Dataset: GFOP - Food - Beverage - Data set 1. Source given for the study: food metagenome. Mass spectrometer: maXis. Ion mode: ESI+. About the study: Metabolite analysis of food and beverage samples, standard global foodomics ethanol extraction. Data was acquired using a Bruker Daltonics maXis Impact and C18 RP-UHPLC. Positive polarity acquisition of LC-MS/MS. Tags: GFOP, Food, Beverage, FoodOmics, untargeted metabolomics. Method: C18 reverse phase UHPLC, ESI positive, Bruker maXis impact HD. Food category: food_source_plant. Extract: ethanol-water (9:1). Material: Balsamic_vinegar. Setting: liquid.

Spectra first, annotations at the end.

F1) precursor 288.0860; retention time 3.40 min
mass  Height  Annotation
131.0481  9
159.0435  2
168.0806  3
196.0747  2
224.0698  23  C14H10NO2+ (CH2O2 + H2O lost)
225.0734  4
252.0652  100  C15H10NO3+ (2 H2O lost)
253.0684  13
288.0875  5  C15H14NO5+ (precursor)
F2) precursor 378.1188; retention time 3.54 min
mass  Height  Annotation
121.0280  19  C7H5O2+
148.0398  16  C8H6NO2+
174.0556  14  C10H8NO2+
188.0699  20  C11H10NO2+
202.0502  45  C11H8NO3+
216.0676  16
233.0688  29  C12H11NO4+•
234.0770  26  C12H12NO4+
242.0822  17  C14H12NO3+
259.0811  15  C11H15O7+
288.0862  75  C15H14NO5+ (C3H6O3 lost)
289.0895  15
360.1082  16  C18H18NO7+ (H2O lost)
378.1182  100  C18H20NO8+ (precursor)
F3) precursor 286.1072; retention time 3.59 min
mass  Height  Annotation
170.0953  7  C12H12N+
184.1095  8
197.0809  14  C10H13O4+ (C6H3N lost)
198.0908  33  C13H12NO+ (C3H4O3 lost)
199.0984  8
211.0995  16  C14H13NO+•
212.1057  37  C14H14NO+ (C2H2O3 lost)
213.1046  11
227.0927  22  C14H13NO2+•
240.1008  66  C15H14NO2+ (CH2O2 lost)
241.1057  15
268.0959  100  C16H14NO3+ (H2O lost)
269.0984  17
286.1088  29  C16H16NO4+ (precursor)
F4) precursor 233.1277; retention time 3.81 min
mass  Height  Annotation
135.0910  61  C8H11N2+ (C5H6O2 lost)
136.0971  14
146.0958  11  C10H12N+ (C3H5NO2 lost)
159.0920  11  C10H11N2+ (C3H6O2 lost)
161.1078  7  C10H13N2+ (C3H4O2 lost)
171.0905  7
172.1004  16  C11H12N2+•
173.1066  23  C11H13N2+ (C2H4O2 lost)
174.1110  6
187.1224  75  C12H15N2+ (CH2O2 lost)
188.1256  10
215.1170  100  C13H15N2O+ (H2O lost)
216.1196  11
233.1283  25  C13H17N2O2+ (precursor)
F5) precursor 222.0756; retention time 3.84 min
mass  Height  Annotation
111.0684  3
122.0548  3
124.0759  2
138.0565  5
139.0560  2
140.0701  2
154.0509  10  C7H8NO3+ (C4H4O lost)
166.0866  3
176.0724  4
180.0635  2
194.0815  82  C10H12NO3+ (CO lost)
195.0808  5
207.0529  4
222.0761  100  C11H12NO4+ (precursor)

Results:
F1 (288.0860): Ion formula C15H14NO5+; adduct and structure open.
F2 (378.1188): Ion formula C18H20NO8+; adduct and structure open.
F3 (286.1072): Ion C16H16NO4+, likely [M+H]+ of C16H15NO4; structure open.
Ranked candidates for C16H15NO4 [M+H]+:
Coumarin 343, O=C(O)c1cc2cc3c4c(c2oc1=O)CCCN4CCC3, p=0.41
Cc1c2c(nc3c1C(=O)C(=CO)CC3)CCC(=CO)C2=O, p=0.06
Colletopyrandione, Cc1oc(=O)c(C2=Nc3ccccc3C2(C)O)c(O)c1C, p=0.05
Cc1c(CCO)c(=O)oc2c1c(=O)n(C)c1ccccc21, p=0.03
something else, p=0.45
F4 (233.1277): Ion C13H17N2O2+, likely [M+H]+ of C13H16N2O2; structure open.
Ranked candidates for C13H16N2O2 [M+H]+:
Cc1nc(C)c(Cc2ccc(CO)o2)nc1C (in silico), p=0.12
1-(furan-2-yl)-2-(3,5,6-trimethylpyrazin-2-yl)ethanol, Cc1nc(C)c(CC(O)c2ccco2)nc1C, p=0.04
something else, p=0.84
F5 (222.0756): Formula only (level 4): C11H11NO4, [M+H]+.
